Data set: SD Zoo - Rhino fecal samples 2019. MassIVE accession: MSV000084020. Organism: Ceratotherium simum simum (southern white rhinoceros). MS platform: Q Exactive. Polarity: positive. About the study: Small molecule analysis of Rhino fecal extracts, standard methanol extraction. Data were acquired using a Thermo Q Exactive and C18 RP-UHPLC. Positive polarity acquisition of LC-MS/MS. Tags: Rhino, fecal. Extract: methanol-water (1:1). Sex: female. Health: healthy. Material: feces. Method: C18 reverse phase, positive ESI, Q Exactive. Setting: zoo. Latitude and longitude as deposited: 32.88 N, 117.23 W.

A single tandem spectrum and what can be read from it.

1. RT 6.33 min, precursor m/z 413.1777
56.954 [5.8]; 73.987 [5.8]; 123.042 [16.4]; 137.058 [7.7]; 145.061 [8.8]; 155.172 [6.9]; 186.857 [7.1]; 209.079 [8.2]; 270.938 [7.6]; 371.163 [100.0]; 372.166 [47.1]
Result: No annotation.
